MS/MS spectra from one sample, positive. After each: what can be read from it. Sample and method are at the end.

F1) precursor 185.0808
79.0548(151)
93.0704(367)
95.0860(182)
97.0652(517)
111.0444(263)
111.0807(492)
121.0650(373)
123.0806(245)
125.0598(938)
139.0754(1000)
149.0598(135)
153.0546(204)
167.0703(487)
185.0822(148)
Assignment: Main product ions: 139.0754 C8H11O2+, 125.0598 C7H9O2+. Ion C9H13O4+, likely [M+H]+ of C9H12O4; structure open. Eluted at 198 s.

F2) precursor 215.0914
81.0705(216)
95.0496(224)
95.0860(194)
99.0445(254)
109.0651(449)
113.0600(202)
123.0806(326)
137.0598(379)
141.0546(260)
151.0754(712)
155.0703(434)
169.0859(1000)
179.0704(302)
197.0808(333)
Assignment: Peaks explained: 169.0859 C9H13O3+, 151.0754 C9H11O2+, 109.0651 C7H9O+. Ion C10H15O5+, likely [M+H]+ of C10H14O5; structure open. Eluted at 198 s.

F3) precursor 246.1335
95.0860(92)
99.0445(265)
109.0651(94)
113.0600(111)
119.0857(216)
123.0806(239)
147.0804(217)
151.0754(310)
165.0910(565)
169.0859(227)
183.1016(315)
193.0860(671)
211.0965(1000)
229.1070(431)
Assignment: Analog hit: 2-((1S)-1-Hydroxypentyl)-4-methoxy-2,3-dihydropyran-6-one | CCCCC(O)C1CC(OC)=CC(=O)O1 | [M+NH4]+ | delta +13.9793 | +O -H2. Likely C11H16O5, observed as [M+NH4]+. The formula is firmer than the structure. Eluted at 204 s.

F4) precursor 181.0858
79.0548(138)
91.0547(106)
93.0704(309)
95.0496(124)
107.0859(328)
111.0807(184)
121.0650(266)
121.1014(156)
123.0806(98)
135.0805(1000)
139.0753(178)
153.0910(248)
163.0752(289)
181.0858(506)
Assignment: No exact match. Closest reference: 3,4-dihydroxyphenylglycol, OCC(O)c1ccc(O)c(O)c1 ([M+H-H2O]+ 153.0546), shifted by +28.0313 (+C2H4). That gives C10H13O3+. Treat the relationship as a lead only. Eluted at 200 s.

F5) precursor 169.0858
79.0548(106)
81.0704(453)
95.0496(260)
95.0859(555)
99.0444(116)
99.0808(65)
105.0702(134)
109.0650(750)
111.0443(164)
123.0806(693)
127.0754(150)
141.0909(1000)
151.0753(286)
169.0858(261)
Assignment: Fragments: 141.0909 C8H13O2+, 109.0650 C7H9O+, 95.0859 C7H11+. The ion is C9H13O3+. Eluted at 200 s.

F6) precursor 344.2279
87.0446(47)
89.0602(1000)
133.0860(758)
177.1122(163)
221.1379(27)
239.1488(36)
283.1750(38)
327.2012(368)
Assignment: Fragments: 327.2012 C14H31O8+, 177.1122 C8H17O4+, 89.0602 C4H9O2+, 87.0446 C4H7O2+. C14H30O8, seen as [M+NH4]+; assigned to heptaethylene glycol, OCCOCCOCCOCCOCCOCCOCCO. Class: Organooxygen compounds. Eluted at 198 s.
Chance of each structure for C14H30O8 [M+NH4]+: heptaethylene glycol, OCCOCCOCCOCCOCCOCCOCCO (0.96); something else (0.04)

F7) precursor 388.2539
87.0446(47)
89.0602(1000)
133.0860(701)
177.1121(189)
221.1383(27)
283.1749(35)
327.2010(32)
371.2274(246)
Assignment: Fragment formulas: 371.2274 C16H35O9+, 177.1121 C8H17O4+, 89.0602 C4H9O2+. C16H34O9, seen as [M+NH4]+; assigned to Octaethylene glycol, OCCOCCOCCOCCOCCOCCOCCOCCO. Class: Organooxygen compounds. Eluted at 200 s.
Chance of each structure for C16H34O9 [M+NH4]+: Octaethylene glycol, OCCOCCOCCOCCOCCOCCOCCOCCO (0.91); something else (0.09)

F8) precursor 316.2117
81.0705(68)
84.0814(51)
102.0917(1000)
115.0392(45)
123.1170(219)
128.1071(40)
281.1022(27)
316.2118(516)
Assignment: Peaks explained: 123.1170 C9H15+, 102.0917 C5H12NO+, 81.0705 C6H9+. Ion C16H30NO5+, likely [M+H]+ of C16H29NO5; structure open. Class: Fatty Acyls. Eluted at 199 s.
Chance of each structure for C16H29NO5 [M+H]+: COC(=O)CCC(=O)OCCN1C(C)(C)CC(O)CC1(C)C (0.11); CC1(C)CC(OC(=O)CCCC(=O)O)CC(C)(C)N1CCO (in silico) (0.03); COC(=O)CCC(=O)OC1CC(C)(C)N(CCO)C(C)(C)C1 (in silico) (0.03); something else (0.83)

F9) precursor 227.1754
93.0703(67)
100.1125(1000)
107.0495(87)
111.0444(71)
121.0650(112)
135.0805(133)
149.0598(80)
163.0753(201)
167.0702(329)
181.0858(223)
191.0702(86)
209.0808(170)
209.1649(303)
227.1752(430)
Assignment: The ion is C12H23N2O2+. Eluted at 196 s.

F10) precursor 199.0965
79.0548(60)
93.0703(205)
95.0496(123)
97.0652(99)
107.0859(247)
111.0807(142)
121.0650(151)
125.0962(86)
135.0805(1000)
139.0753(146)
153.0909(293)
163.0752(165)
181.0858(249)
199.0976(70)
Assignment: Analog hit: Hydroxyphenyllactic acid | O=C(O)C(O)Cc1ccc(O)cc1 | [M+H]+ | delta +16.0313 | +CH4. So [M+H]+ of C10H14O4. Treat the relationship as a lead only. Eluted at 198 s.

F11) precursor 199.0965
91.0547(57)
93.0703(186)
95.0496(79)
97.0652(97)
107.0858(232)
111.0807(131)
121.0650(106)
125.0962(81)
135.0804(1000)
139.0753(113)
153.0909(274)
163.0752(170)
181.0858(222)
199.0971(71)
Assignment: Assigned ions: 181.0858 C10H13O3+, 153.0909 C9H13O2+, 107.0858 C8H11+, 93.0703 C7H9+. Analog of Hydroxyphenyllactic acid (O=C(O)C(O)Cc1ccc(O)cc1); mass difference +16.0313, +CH4. So [M+H]+ of C10H14O4. The scaffold is a hypothesis. Eluted at 204 s.

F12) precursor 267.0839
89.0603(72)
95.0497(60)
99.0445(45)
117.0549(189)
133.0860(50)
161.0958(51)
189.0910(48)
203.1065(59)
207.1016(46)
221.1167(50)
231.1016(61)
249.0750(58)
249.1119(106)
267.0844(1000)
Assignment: Ion C11H16NaO6+, likely [M+Na]+ of C11H16O6; structure open. Eluted at 197 s.

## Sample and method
Source given for the study: Lingulodinium
Acquired on: Q Exactive
Preparation in this study: PPL solid-phase extraction of seawater DOM and sea spray aerosol samples; untargeted LC-MS/MS on a Q Exactive in positive mode.
Setting: coastal pier, red tide bloom
Method: positive mode
Material: sea spray aerosol (PPL extracted)
Data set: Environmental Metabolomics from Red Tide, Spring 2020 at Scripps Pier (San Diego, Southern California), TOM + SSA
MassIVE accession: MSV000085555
